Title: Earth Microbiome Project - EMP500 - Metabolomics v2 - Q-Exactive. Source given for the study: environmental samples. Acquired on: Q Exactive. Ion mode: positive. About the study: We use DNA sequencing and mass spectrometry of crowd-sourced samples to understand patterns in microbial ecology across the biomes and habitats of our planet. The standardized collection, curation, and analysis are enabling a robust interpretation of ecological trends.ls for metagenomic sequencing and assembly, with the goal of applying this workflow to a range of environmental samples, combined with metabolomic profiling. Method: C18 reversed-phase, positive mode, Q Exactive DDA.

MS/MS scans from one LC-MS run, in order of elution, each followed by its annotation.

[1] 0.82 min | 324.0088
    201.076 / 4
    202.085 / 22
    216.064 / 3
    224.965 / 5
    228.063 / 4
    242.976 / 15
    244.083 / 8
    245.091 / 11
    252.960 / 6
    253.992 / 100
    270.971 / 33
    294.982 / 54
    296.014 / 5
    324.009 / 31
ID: Likely formula C11H10BrN5O2 ([M+H]+, ion C11H11BrN5O2+).
Possible structures for C11H10BrN5O2 [M+H]+ (probability): 10Z-Hymenialdisine, NC1=NC(=O)C(=C2CCNC(=O)c3[nH]c(Br)cc32)N1, p=29%; Nc1nc(O)c(C2=CCNC(=O)c3[nH]cc(Br)c32)[nH]1, p=12%; other, p=59%
Peak assignments: m/z 324.009 C11H11BrN5O2+ (precursor); m/z 296.014 C10H11BrN5O+ (loss of CO); m/z 294.982 C10H8BrN4O2+ (loss of CH3N); m/z 253.992 C9H9BrN3O+ (loss of C2H2N2O); m/z 252.960 C9H6BrN2O2+ (loss of C2H5N3); m/z 245.091 C11H11N5O2+•; m/z 244.083 C11H10N5O2+ (loss of HBr); m/z 242.976 C8H8BrN2O2+ (loss of C3H3N3); m/z 224.965 C8H6BrN2O+ (loss of C3H5N3O); m/z 202.085 C10H10N4O+•

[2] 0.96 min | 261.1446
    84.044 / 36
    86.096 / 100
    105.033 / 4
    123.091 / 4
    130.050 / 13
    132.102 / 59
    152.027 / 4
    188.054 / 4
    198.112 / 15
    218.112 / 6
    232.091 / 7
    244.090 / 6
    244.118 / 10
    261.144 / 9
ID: [M+H]+, C11H20N2O5, CC(C)CC(NC(=O)CCC(N)C(=O)O)C(=O)O, gamma-Glutamylleucine [level 2] A positional isomer or stereoisomer could give the same spectrum.
Peak assignments: m/z 261.144 C11H21N2O5+ (precursor); m/z 244.118 C11H18NO5+ (loss of NH3); m/z 198.112 C10H16NO3+ (loss of CH5NO2); m/z 132.102 C6H14NO2+; m/z 130.050 C5H8NO3+; m/z 86.096 C5H12N+; m/z 84.044 C4H6NO+

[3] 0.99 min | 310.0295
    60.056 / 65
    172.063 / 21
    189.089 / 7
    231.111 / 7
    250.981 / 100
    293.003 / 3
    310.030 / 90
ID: Likely formula C11H12BrN5O ([M+H]+, ion C11H13BrN5O+).
Possible structures for C11H12BrN5O [M+H]+ (probability): Monobromoisophakellin, NC1=NC23CCCN2C(=O)c2[nH]cc(Br)c2C3N1, p=26%; monobromophakellin, NC1=NC23CCCN2C(=O)c2cc(Br)cn2C3N1, p=4%; other, p=70%
Peak assignments: m/z 310.030 C11H13BrN5O+ (precursor); m/z 250.981 C10H8BrN2O+ (loss of CH5N3); m/z 172.063 C10H8N2O+•

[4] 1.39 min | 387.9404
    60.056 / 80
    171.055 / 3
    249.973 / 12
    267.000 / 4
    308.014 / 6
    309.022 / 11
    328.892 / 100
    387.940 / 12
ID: Likely formula C11H11Br2N5O ([M+H]+, ion C11H12Br2N5O+). Likely class: Carboxylic acids and derivatives.
Possible structures for C11H11Br2N5O [M+H]+ (probability): cylindradine A, NC1=NC2c3[nH]c(Br)c(Br)c3C(=O)N3CCCC23N1, p=17%; Dibromoisophakellin, N=C1NC2c3c([nH]c(Br)c3Br)C(=O)N3CCCC23N1, p=13%; Dibromophakellin - CASMI2016 Category 1 - Challenge 6, NC1=NC2n3c(cc(Br)c3Br)C(=O)N3CCCC23N1, p=6%; other, p=64%
Peak assignments: m/z 387.940 C11H12Br2N5O+ (precursor); m/z 328.892 C10H7Br2N2O+ (loss of CH5N3); m/z 309.022 C11H12BrN5O+•; m/z 308.014 C11H11BrN5O+ (loss of HBr); m/z 249.973 C10H7BrN2O+•

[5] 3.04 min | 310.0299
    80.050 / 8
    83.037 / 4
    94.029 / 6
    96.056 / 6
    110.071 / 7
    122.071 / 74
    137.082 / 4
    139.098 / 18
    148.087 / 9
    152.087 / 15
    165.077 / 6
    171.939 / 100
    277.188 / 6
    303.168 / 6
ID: Likely formula C11H12BrN5O ([M+H]+, ion C11H13BrN5O+).
Possible structures for C11H12BrN5O [M+H]+ (probability): Nc1ncc(CC=CNC(=O)c2cc(Br)c[nH]2)[nH]1, p=16%; N=c1[nH]cc(C=CCNC(=O)c2ccc(Br)[nH]2)[nH]1, p=8%; NC1=NCC(=CC2CN=C(c3cc(Br)c[nH]3)O2)N1, p=5%; other, p=71%
Peak assignments: m/z 171.939 C5H3BrNO+; m/z 165.077 C7H9N4O+; m/z 148.087 C8H10N3+; m/z 139.098 C6H11N4+; m/z 122.071 C6H8N3+; m/z 110.071 C5H8N3+; m/z 96.056 C4H6N3+; m/z 94.029 C5H4NO+; m/z 80.050 C5H6N+

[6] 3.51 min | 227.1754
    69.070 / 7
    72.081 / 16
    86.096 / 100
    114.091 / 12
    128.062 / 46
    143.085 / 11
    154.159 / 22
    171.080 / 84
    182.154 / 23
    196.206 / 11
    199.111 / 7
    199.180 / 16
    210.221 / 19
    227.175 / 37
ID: Composition C12H23N2O2+; not identified further. Likely class: Carboxylic acids and derivatives.
Possible structures (probability): Cyclo(L-leucyl-leucyl), CC(C)CC1NC(=O)C(CC(C)C)NC1=O as [M+H]+, p=10%; Cyclo-(Leu-Ile), CCC(C)C1N=C(O)C(CC(C)C)N=C1O as [M+H]+, p=9%; Leucylleucine, CC(C)CC(N)C(=O)NC(CC(C)C)C(=O)O as [M+H-H2O]+, p=6%; other, p=75%
Peak assignments: m/z 227.175 C12H23N2O2+ (precursor); m/z 199.180 C11H23N2O+ (loss of CO); m/z 182.154 C11H20NO+ (loss of CH3NO); m/z 154.159 C10H20N+ (loss of C2H3NO2); m/z 114.091 C6H12NO+; m/z 86.096 C5H12N+; m/z 72.081 C4H10N+; m/z 69.070 C5H9+

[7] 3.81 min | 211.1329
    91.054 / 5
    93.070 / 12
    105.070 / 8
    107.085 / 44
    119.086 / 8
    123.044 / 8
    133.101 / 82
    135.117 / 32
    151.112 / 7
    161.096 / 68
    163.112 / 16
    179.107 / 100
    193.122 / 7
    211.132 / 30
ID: Composition C12H19O3+; not identified further.
Peak assignments: m/z 211.132 C12H19O3+ (precursor); m/z 193.122 C12H17O2+ (loss of H2O); m/z 179.107 C11H15O2+ (loss of CH4O); m/z 163.112 C11H15O+ (loss of CH4O2); m/z 161.096 C11H13O+ (loss of CH6O2); m/z 151.112 C10H15O+ (loss of C2H4O2); m/z 135.117 C10H15+ (loss of C2H4O3); m/z 133.101 C10H13+ (loss of C2H6O3); m/z 123.044 C7H7O2+ (loss of C5H12O); m/z 119.086 C9H11+ (loss of C3H8O3); m/z 107.085 C8H11+; m/z 105.070 C8H9+; m/z 93.070 C7H9+; m/z 91.054 C7H7+

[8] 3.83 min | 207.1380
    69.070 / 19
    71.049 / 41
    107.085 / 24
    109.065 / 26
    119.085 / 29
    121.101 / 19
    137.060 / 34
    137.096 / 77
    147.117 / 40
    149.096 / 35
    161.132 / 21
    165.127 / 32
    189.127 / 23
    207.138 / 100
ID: Composition C13H19O2+; not identified further.
Possible structures for C13H18O2 [M+H]+ (probability): 4-Oxo-b-ionone, CC(=O)C=CC1=C(C)C(=O)CCC1(C)C, p=11%; 3,5,5-trimethyl-4-(3-oxobutylidene)cyclohex-2-en-1-one, CC(=O)CC=C1C(C)=CC(=O)CC1(C)C, p=3%; other, p=86%
Peak assignments: m/z 207.138 C13H19O2+ (precursor); m/z 189.127 C13H17O+ (loss of H2O); m/z 165.127 C11H17O+ (loss of C2H2O); m/z 161.132 C12H17+ (loss of CH2O2); m/z 149.096 C10H13O+ (loss of C3H6O); m/z 147.117 C11H15+ (loss of C2H4O2); m/z 137.096 C9H13O+ (loss of C4H6O); m/z 137.060 C8H9O2+ (loss of C5H10); m/z 121.101 C9H13+ (loss of C4H6O2); m/z 119.085 C9H11+ (loss of C4H8O2); m/z 109.065 C7H9O+ (loss of C6H10O); m/z 107.085 C8H11+; m/z 71.049 C4H7O+; m/z 69.070 C5H9+

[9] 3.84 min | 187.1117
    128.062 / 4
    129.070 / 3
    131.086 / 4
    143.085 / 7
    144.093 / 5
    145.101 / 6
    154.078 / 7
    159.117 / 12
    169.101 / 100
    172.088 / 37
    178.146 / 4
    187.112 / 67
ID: Composition C13H15O+; not identified further.
Peak assignments: m/z 187.112 C13H15O+ (precursor); m/z 172.088 C12H12O+•; m/z 169.101 C13H13+ (loss of H2O); m/z 159.117 C12H15+ (loss of CO); m/z 145.101 C11H13+ (loss of C2H2O); m/z 143.085 C11H11+ (loss of C2H4O); m/z 131.086 C10H11+ (loss of C3H4O)

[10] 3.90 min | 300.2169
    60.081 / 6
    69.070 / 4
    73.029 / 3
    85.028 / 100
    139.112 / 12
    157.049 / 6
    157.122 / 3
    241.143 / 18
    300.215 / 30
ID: Lipid: CAR 9:1 (C16H29NO4, [M+H]+).
Peak assignments: m/z 300.215 C16H30NO4+ (precursor); m/z 241.143 C13H21O4+ (loss of C3H9N); m/z 157.049 C7H9O4+; m/z 139.112 C9H15O+; m/z 85.028 C4H5O2+; m/z 60.081 C3H10N+

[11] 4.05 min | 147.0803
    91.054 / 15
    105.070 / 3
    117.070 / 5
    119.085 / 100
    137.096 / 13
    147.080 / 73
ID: Composition C10H11O+; not identified further. Likely class: Benzene and substituted derivatives.
Peak assignments: m/z 147.080 C10H11O+ (precursor); m/z 119.085 C9H11+ (loss of CO); m/z 117.070 C9H9+ (loss of CH2O); m/z 91.054 C7H7+ (loss of C3H4O)

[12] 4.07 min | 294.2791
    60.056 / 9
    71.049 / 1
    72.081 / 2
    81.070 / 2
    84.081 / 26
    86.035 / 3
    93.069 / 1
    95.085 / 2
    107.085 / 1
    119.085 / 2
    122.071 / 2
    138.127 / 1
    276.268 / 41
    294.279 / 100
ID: Likely formula C19H35NO ([M+H]+, ion C19H36NO+).
Possible structures for C19H35NO [M+H]+ (probability): CCC(O)C(C)CCC(C)C=C1CC(C)C2CCCN2C1, p=13%; other, p=87%
Peak assignments: m/z 294.279 C19H36NO+ (precursor); m/z 276.268 C19H34N+ (loss of H2O); m/z 119.085 C9H11+; m/z 84.081 C5H10N+; m/z 81.070 C6H9+; m/z 72.081 C4H10N+

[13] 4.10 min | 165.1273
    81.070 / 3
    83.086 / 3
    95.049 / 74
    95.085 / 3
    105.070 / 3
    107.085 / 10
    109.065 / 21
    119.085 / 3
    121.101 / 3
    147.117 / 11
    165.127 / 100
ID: Composition C11H17O+; not identified further.
Peak assignments: m/z 165.127 C11H17O+ (precursor); m/z 147.117 C11H15+ (loss of H2O); m/z 109.065 C7H9O+ (loss of C4H8); m/z 107.085 C8H11+ (loss of C3H6O); m/z 105.070 C8H9+ (loss of C3H8O); m/z 95.049 C6H7O+ (loss of C5H10); m/z 83.086 C6H11+ (loss of C5H6O); m/z 81.070 C6H9+ (loss of C5H8O)

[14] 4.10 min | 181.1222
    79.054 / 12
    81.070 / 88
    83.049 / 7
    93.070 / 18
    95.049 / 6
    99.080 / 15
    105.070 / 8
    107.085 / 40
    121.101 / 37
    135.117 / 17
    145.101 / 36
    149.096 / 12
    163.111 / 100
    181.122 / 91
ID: C11H16O2, [M+H]+: Dihydroactinidiolide or an isomer (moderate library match). CC1(C)CCCC2(C)OC(=O)C=C12.
Peak assignments: m/z 181.122 C11H17O2+ (precursor); m/z 163.111 C11H15O+ (loss of H2O); m/z 145.101 C11H13+ (loss of 2 H2O); m/z 135.117 C10H15+ (loss of CH2O2); m/z 121.101 C9H13+ (loss of C2H4O2); m/z 107.085 C8H11+ (loss of C3H6O2); m/z 105.070 C8H9+ (loss of C3H8O2); m/z 93.070 C7H9+ (loss of C4H8O2); m/z 81.070 C6H9+; m/z 79.054 C6H7+

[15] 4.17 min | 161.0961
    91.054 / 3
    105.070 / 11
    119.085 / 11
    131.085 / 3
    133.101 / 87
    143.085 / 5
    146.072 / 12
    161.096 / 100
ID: Composition C11H13O+; not identified further.
Peak assignments: m/z 161.096 C11H13O+ (precursor); m/z 146.072 C10H10O+•; m/z 143.085 C11H11+ (loss of H2O); m/z 133.101 C10H13+ (loss of CO); m/z 119.085 C9H11+ (loss of C2H2O); m/z 105.070 C8H9+ (loss of C3H4O)

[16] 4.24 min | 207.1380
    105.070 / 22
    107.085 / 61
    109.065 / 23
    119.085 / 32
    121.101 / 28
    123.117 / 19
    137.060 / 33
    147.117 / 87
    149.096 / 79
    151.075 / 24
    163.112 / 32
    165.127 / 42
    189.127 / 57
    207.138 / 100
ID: Likely formula C13H18O2 ([M+H]+, ion C13H19O2+).
Possible structures for C13H18O2 [M+H]+ (probability): 4-Oxo-b-ionone, CC(=O)C=CC1=C(C)C(=O)CCC1(C)C, p=7%; CC1=CCC2(O1)C(C)=CC(=O)CC2(C)C, p=6%; 3,5,5-trimethyl-4-[(E)-3-oxobut-1-enyl]cyclohex-3-en-1-one, CC(=O)C=CC1=C(C)CC(=O)CC1(C)C, p=5%; other, p=82%
Peak assignments: m/z 207.138 C13H19O2+ (precursor); m/z 189.127 C13H17O+ (loss of H2O); m/z 165.127 C11H17O+ (loss of C2H2O); m/z 163.112 C11H15O+ (loss of C2H4O); m/z 151.075 C9H11O2+ (loss of C4H8); m/z 149.096 C10H13O+ (loss of C3H6O); m/z 147.117 C11H15+ (loss of C2H4O2); m/z 137.060 C8H9O2+ (loss of C5H10); m/z 123.117 C9H15+ (loss of C4H4O2); m/z 121.101 C9H13+ (loss of C4H6O2); m/z 119.085 C9H11+ (loss of C4H8O2); m/z 109.065 C7H9O+ (loss of C6H10O); m/z 107.085 C8H11+; m/z 105.070 C8H9+

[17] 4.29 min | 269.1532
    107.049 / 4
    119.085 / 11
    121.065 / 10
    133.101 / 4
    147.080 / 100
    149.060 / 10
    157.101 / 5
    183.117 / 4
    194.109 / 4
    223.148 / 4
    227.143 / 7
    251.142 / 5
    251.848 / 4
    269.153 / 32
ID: Composition C18H21O2+; not identified further.
Peak assignments: m/z 269.153 C18H21O2+ (precursor); m/z 251.142 C18H19O+ (loss of H2O); m/z 227.143 C16H19O+ (loss of C2H2O); m/z 183.117 C14H15+ (loss of C4H6O2); m/z 157.101 C12H13+; m/z 149.060 C9H9O2+; m/z 147.080 C10H11O+; m/z 121.065 C8H9O+; m/z 119.085 C9H11+; m/z 107.049 C7H7O+

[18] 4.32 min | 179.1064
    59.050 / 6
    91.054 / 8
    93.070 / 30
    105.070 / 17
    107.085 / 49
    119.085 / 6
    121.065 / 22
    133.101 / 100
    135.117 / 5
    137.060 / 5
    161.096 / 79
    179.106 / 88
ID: Composition C11H15O2+; not identified further.
Peak assignments: m/z 179.106 C11H15O2+ (precursor); m/z 161.096 C11H13O+ (loss of H2O); m/z 137.060 C8H9O2+ (loss of C3H6); m/z 135.117 C10H15+ (loss of CO2); m/z 133.101 C10H13+ (loss of CH2O2); m/z 121.065 C8H9O+ (loss of C3H6O); m/z 119.085 C9H11+ (loss of C2H4O2); m/z 107.085 C8H11+ (loss of C3H4O2); m/z 105.070 C8H9+ (loss of C3H6O2); m/z 93.070 C7H9+ (loss of C4H6O2); m/z 91.054 C7H7+ (loss of C4H8O2); m/z 59.050 C3H7O+

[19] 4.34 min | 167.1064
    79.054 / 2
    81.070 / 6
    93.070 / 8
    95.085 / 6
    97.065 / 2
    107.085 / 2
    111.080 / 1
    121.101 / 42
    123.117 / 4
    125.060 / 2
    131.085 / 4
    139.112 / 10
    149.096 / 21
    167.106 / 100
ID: Likely formula C10H14O2 ([M+H]+, ion C10H15O2+).
Peak assignments: m/z 167.106 C10H15O2+ (precursor); m/z 149.096 C10H13O+ (loss of H2O); m/z 139.112 C9H15O+ (loss of CO); m/z 131.085 C10H11+ (loss of 2 H2O); m/z 125.060 C7H9O2+ (loss of C3H6); m/z 123.117 C9H15+ (loss of CO2); m/z 121.101 C9H13+ (loss of CH2O2); m/z 107.085 C8H11+ (loss of C2H4O2); m/z 97.065 C6H9O+ (loss of C4H6O); m/z 95.085 C7H11+ (loss of C3H4O2); m/z 93.070 C7H9+ (loss of C3H6O2); m/z 81.070 C6H9+ (loss of C4H6O2); m/z 79.054 C6H7+ (loss of C4H8O2)

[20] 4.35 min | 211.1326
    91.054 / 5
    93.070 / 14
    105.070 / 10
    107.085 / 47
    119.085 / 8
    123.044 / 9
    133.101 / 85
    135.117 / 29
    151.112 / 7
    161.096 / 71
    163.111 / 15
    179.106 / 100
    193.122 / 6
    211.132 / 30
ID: Composition C12H19O3+; not identified further.
Peak assignments: m/z 211.132 C12H19O3+ (precursor); m/z 193.122 C12H17O2+ (loss of H2O); m/z 179.106 C11H15O2+ (loss of CH4O); m/z 163.111 C11H15O+ (loss of CH4O2); m/z 161.096 C11H13O+ (loss of CH6O2); m/z 151.112 C10H15O+ (loss of C2H4O2); m/z 135.117 C10H15+ (loss of C2H4O3); m/z 133.101 C10H13+ (loss of C2H6O3); m/z 123.044 C7H7O2+ (loss of C5H12O); m/z 119.085 C9H11+ (loss of C3H8O3); m/z 107.085 C8H11+; m/z 105.070 C8H9+; m/z 93.070 C7H9+; m/z 91.054 C7H7+

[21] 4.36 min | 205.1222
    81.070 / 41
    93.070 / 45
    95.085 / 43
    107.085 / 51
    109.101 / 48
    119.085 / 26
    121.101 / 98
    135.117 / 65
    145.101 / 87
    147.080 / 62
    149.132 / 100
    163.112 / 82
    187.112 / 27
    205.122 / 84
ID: Composition C13H17O2+; not identified further.
Peak assignments: m/z 205.122 C13H17O2+ (precursor); m/z 187.112 C13H15O+ (loss of H2O); m/z 163.112 C11H15O+ (loss of C2H2O); m/z 149.132 C11H17+ (loss of C2O2); m/z 147.080 C10H11O+ (loss of C3H6O); m/z 145.101 C11H13+ (loss of C2H4O2); m/z 135.117 C10H15+ (loss of C3H2O2); m/z 121.101 C9H13+ (loss of C4H4O2); m/z 119.085 C9H11+ (loss of C4H6O2); m/z 109.101 C8H13+ (loss of C5H4O2); m/z 107.085 C8H11+ (loss of C5H6O2); m/z 95.085 C7H11+; m/z 93.070 C7H9+; m/z 81.070 C6H9+

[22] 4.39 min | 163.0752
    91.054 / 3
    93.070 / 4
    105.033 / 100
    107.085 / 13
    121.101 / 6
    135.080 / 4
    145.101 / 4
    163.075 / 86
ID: Composition C10H11O2+; not identified further.
Peak assignments: m/z 163.075 C10H11O2+ (precursor); m/z 135.080 C9H11O+ (loss of CO); m/z 107.085 C8H11+ (loss of C2O2); m/z 105.033 C7H5O+ (loss of C3H6O)

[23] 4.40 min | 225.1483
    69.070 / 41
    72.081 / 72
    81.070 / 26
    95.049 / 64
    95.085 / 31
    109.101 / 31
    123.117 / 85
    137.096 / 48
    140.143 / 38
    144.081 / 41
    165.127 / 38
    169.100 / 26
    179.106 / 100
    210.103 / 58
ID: Likely formula C13H20O3 ([M+H]+, ion C13H21O3+).
Peak assignments: m/z 179.106 C11H15O2+ (loss of C2H6O); m/z 165.127 C11H17O+ (loss of C2H4O2); m/z 137.096 C9H13O+ (loss of C4H8O2); m/z 123.117 C9H15+; m/z 109.101 C8H13+; m/z 95.085 C7H11+; m/z 95.049 C6H7O+; m/z 81.070 C6H9+; m/z 69.070 C5H9+

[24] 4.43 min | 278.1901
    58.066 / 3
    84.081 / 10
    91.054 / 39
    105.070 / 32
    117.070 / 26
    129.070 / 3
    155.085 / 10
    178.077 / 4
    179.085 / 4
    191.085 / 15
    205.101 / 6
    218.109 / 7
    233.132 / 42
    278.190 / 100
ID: [M+H]+ of Amitriptyline (C20H23N); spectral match. c1ccc2c(c1)C(=CCCN(C)C)c1ccccc1CC2. Belongs to Benzenoids > Dibenzocycloheptenes.
Peak assignments: m/z 278.190 C20H24N+ (precursor); m/z 233.132 C18H17+ (loss of C2H7N); m/z 218.109 C17H14+•; m/z 205.101 C16H13+ (*C=C1c2ccccc2CCc2ccccc21); m/z 191.085 C15H11+ (loss of C5H13N); m/z 179.085 C14H11+ (loss of C6H13N); m/z 178.077 C14H10+•; m/z 155.085 C12H11+; m/z 129.070 C10H9+; m/z 117.070 C9H9+; m/z 105.070 C8H9+; m/z 91.054 C7H7+ benzyl/tropylium; m/z 84.081 C5H10N+; m/z 58.066 C3H8N+ dimethyliminium

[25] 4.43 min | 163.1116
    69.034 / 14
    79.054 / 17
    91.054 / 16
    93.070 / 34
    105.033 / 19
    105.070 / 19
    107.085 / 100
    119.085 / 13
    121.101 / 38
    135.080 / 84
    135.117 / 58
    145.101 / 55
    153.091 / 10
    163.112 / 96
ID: Composition C11H15O+; not identified further.
Peak assignments: m/z 163.112 C11H15O+ (precursor); m/z 145.101 C11H13+ (loss of H2O); m/z 135.117 C10H15+ (loss of CO); m/z 135.080 C9H11O+ (loss of C2H4); m/z 121.101 C9H13+ (loss of C2H2O); m/z 119.085 C9H11+ (loss of C2H4O); m/z 107.085 C8H11+ (loss of C3H4O); m/z 105.070 C8H9+ (loss of C3H6O); m/z 105.033 C7H5O+ (loss of C4H10); m/z 93.070 C7H9+ (loss of C4H6O); m/z 91.054 C7H7+ (loss of C4H8O); m/z 79.054 C6H7+ (loss of C5H8O); m/z 69.034 C4H5O+ (loss of C7H10)

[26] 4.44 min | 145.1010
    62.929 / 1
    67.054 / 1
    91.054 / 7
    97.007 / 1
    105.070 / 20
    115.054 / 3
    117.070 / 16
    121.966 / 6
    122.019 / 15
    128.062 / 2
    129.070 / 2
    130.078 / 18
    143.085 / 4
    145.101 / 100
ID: Composition C11H13+; not identified further.
Peak assignments: m/z 145.101 C11H13+ (precursor); m/z 130.078 C10H10+•; m/z 129.070 C10H9+ (loss of CH4); m/z 117.070 C9H9+ (loss of C2H4); m/z 115.054 C9H7+ (loss of C2H6); m/z 105.070 C8H9+ (loss of C3H4); m/z 91.054 C7H7+ (loss of C4H6); m/z 67.054 C5H7+ (loss of C6H6)

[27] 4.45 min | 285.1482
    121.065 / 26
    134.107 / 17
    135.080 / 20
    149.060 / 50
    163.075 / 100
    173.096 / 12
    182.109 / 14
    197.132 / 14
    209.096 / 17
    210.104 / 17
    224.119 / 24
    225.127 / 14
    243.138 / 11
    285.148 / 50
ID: Composition C18H21O3+; not identified further.
Peak assignments: m/z 285.148 C18H21O3+ (precursor); m/z 243.138 C16H19O2+ (loss of C2H2O); m/z 225.127 C16H17O+ (loss of C2H4O2); m/z 224.119 C16H16O+•; m/z 210.104 C15H14O+•; m/z 209.096 C15H13O+ (loss of C3H8O2); m/z 197.132 C15H17+ (loss of C3H4O3); m/z 182.109 C14H14+•; m/z 173.096 C12H13O+; m/z 163.075 C10H11O2+; m/z 149.060 C9H9O2+; m/z 135.080 C9H11O+; m/z 121.065 C8H9O+

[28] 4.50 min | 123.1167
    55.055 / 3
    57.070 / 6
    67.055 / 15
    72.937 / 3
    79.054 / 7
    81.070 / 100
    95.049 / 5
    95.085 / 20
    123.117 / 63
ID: Composition C9H15+; not identified further.
Peak assignments: m/z 123.117 C9H15+ (precursor); m/z 95.085 C7H11+ (loss of C2H4); m/z 81.070 C6H9+ (loss of C3H6); m/z 79.054 C6H7+ (loss of C3H8); m/z 67.055 C5H7+ (loss of C4H8); m/z 57.070 C4H9+ (loss of C5H6)

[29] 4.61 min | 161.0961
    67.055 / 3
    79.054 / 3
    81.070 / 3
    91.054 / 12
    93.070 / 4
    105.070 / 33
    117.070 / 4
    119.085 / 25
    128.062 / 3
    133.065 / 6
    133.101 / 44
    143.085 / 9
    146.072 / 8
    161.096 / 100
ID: Composition C11H13O+; not identified further.
Peak assignments: m/z 161.096 C11H13O+ (precursor); m/z 146.072 C10H10O+•; m/z 143.085 C11H11+ (loss of H2O); m/z 133.101 C10H13+ (loss of CO); m/z 133.065 C9H9O+ (loss of C2H4); m/z 119.085 C9H11+ (loss of C2H2O); m/z 117.070 C9H9+ (loss of C2H4O); m/z 105.070 C8H9+ (loss of C3H4O); m/z 93.070 C7H9+ (loss of C4H4O); m/z 91.054 C7H7+ (loss of C4H6O); m/z 81.070 C6H9+ (loss of C5H4O); m/z 79.054 C6H7+ (loss of C5H6O); m/z 67.055 C5H7+ (loss of C6H6O)

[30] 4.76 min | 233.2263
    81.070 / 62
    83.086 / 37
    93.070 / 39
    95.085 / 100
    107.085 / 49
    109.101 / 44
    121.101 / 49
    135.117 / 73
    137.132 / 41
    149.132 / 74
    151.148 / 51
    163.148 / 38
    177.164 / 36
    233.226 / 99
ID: Composition C17H29+; not identified further.
Peak assignments: m/z 233.226 C17H29+ (precursor); m/z 177.164 C13H21+ (loss of C4H8); m/z 163.148 C12H19+ (loss of C5H10); m/z 151.148 C11H19+ (loss of C6H10); m/z 149.132 C11H17+ (loss of C6H12); m/z 137.132 C10H17+ (loss of C7H12); m/z 135.117 C10H15+ (loss of C7H14); m/z 121.101 C9H13+; m/z 109.101 C8H13+; m/z 107.085 C8H11+; m/z 95.085 C7H11+; m/z 93.070 C7H9+; m/z 83.086 C6H11+; m/z 81.070 C6H9+

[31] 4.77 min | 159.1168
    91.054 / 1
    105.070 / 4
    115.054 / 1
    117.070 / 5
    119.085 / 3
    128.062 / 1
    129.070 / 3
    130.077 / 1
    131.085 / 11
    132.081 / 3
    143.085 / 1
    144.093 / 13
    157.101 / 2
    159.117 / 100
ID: Composition C12H15+; not identified further.
Peak assignments: m/z 159.117 C12H15+ (precursor); m/z 144.093 C11H12+•; m/z 143.085 C11H11+ (loss of CH4); m/z 131.085 C10H11+ (loss of C2H4); m/z 129.070 C10H9+ (loss of C2H6); m/z 119.085 C9H11+ (loss of C3H4); m/z 117.070 C9H9+ (loss of C3H6); m/z 115.054 C9H7+ (loss of C3H8); m/z 105.070 C8H9+ (loss of C4H6); m/z 91.054 C7H7+ (loss of C5H8)

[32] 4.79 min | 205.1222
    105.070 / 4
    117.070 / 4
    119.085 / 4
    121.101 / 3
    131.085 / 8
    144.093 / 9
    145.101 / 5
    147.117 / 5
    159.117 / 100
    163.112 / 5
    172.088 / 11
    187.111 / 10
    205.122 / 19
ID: Composition C13H17O2+; not identified further.
Peak assignments: m/z 205.122 C13H17O2+ (precursor); m/z 187.111 C13H15O+ (loss of H2O); m/z 172.088 C12H12O+•; m/z 163.112 C11H15O+ (loss of C2H2O); m/z 159.117 C12H15+ (loss of CH2O2); m/z 147.117 C11H15+ (loss of C2H2O2); m/z 145.101 C11H13+ (loss of C2H4O2); m/z 131.085 C10H11+ (loss of C3H6O2)

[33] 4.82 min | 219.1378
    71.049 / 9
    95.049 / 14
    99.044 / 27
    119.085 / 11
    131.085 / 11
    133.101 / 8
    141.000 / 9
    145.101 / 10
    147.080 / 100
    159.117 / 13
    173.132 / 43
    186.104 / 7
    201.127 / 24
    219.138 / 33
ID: Composition C14H19O2+; not identified further.
Peak assignments: m/z 219.138 C14H19O2+ (precursor); m/z 201.127 C14H17O+ (loss of H2O); m/z 173.132 C13H17+ (loss of CH2O2); m/z 159.117 C12H15+ (loss of C2H4O2); m/z 147.080 C10H11O+ (loss of C4H8O); m/z 145.101 C11H13+ (loss of C3H6O2); m/z 133.101 C10H13+ (loss of C4H6O2); m/z 131.085 C10H11+ (loss of C4H8O2); m/z 119.085 C9H11+; m/z 99.044 C5H7O2+; m/z 95.049 C6H7O+; m/z 71.049 C4H7O+
